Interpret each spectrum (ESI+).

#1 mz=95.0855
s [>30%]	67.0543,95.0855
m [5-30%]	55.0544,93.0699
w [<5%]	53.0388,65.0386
Ion formula C7H11+; adduct and structure open. It comes off at 887 s.
Fragment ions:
  m/z 53.0388 C4H5+
  m/z 55.0544 C4H7+
  m/z 65.0386 C5H5+
  m/z 67.0543 C5H7+
  m/z 95.0855 C7H11+ (precursor)

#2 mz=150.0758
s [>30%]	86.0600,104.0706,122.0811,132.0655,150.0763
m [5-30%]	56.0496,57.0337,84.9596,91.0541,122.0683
Ion C5H12NO4+, likely [M+H]+ of C5H11NO4; structure open. It comes off at 885 s.
Fragment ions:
  m/z 56.0496 C3H6N+
  m/z 57.0337 C3H5O+
  m/z 86.0600 C4H8NO+
  m/z 104.0706 C4H10NO2+
  m/z 122.0811 C4H12NO3+
  m/z 132.0655 C5H10NO3+
  m/z 150.0763 C5H12NO4+ (precursor)
Candidates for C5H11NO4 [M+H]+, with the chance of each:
  N-[1,3-dihydroxy-2-(hydroxymethyl)propan-2-yl]formamide, O=CNC(CO)(CO)CO 0.48
  N-(2,3,4-trihydroxybutyl)formamide, O=CNCC(O)C(O)CO 0.10
  other 0.42

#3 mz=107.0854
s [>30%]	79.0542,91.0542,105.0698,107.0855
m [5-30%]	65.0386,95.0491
Ion formula C8H11+; adduct and structure open. It comes off at 886 s.
Fragment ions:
  m/z 65.0386 C5H5+
  m/z 79.0542 C6H7+
  m/z 91.0542 C7H7+
  m/z 107.0855 C8H11+ (precursor)
Candidates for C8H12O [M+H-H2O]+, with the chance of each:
  2,5-dimethylcyclohexa-2,4-dien-1-ol, CC1=CC=C(C)C(O)C1 0.07
  1,5-dimethylcyclohexa-2,4-dien-1-ol, CC1=CC=CC(C)(O)C1 0.06
  1,4-dimethylcyclohexa-2,4-dien-1-ol, CC1=CCC(C)(O)C=C1 0.05
  other 0.82

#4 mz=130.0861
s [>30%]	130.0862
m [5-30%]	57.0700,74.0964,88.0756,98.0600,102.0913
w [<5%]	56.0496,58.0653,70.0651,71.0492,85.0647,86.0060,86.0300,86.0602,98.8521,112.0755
Ion formula C6H12NO2+; adduct and structure open. It comes off at 883 s.
Fragment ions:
  m/z 56.0496 C3H6N+
  m/z 57.0700 C4H9+
  m/z 58.0653 C3H8N+
  m/z 70.0651 C4H8N+
  m/z 71.0492 C4H7O+
  m/z 74.0964 C4H12N+
  m/z 85.0647 C5H9O+
  m/z 86.0602 C4H8NO+
  m/z 88.0756 C4H10NO+
  m/z 98.0600 C5H8NO+
  m/z 102.0913 C5H12NO+
  m/z 112.0755 C6H10NO+
  m/z 130.0862 C6H12NO2+ (precursor)

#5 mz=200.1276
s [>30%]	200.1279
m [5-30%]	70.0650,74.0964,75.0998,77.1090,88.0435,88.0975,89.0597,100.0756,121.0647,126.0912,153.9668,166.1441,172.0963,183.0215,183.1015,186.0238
Ion formula C10H18NO3+; adduct and structure open. It comes off at 887 s.
Fragment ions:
  m/z 70.0650 C4H8N+
  m/z 74.0964 C4H12N+
  m/z 89.0597 C4H9O2+
  m/z 100.0756 C5H10NO+
  m/z 121.0647 C8H9O+
  m/z 126.0912 C7H12NO+
  m/z 172.0963 C8H14NO3+
  m/z 183.1015 C10H15O3+
  m/z 200.1279 C10H18NO3+ (precursor)

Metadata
Mass spectrometer: Q Exactive HF
Preparation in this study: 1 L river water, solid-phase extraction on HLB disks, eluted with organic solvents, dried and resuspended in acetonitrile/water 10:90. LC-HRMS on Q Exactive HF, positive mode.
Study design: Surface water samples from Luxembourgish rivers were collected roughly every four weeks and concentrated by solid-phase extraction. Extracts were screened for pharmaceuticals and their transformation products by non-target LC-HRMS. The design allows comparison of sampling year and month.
Method: LC-HRMS Q Exactive HF, positive mode
Extract: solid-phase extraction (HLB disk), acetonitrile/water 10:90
Setting: river, Luxembourg monitoring
Material: river surface water
Project: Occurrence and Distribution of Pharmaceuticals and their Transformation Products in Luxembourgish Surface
